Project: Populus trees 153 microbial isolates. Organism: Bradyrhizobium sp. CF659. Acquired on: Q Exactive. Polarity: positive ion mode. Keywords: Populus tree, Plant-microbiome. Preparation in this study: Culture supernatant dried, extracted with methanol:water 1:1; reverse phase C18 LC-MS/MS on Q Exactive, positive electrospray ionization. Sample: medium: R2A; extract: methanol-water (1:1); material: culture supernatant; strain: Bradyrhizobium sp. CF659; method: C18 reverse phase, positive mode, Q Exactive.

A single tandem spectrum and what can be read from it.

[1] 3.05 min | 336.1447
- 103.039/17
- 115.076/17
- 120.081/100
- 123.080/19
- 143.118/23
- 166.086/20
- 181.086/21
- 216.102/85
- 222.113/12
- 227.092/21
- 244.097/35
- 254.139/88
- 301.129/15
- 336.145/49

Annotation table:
1 (336.1447): Tentative composition C17H22NO6+.
Fragment ions: 103.039 C4H7O3+ | 115.076 C6H11O2+ | 123.080 C8H11O+ | 166.086 C9H12NO2+ | 181.086 C10H13O3+ | 216.102 C13H14NO2+ | 222.113 C12H16NO3+ | 227.092 C11H15O5+ | 244.097 C14H14NO3+ loss of C3H8O3 | 254.139 C13H20NO4+ loss of C4H2O2 | 336.145 C17H22NO6+ (precursor)
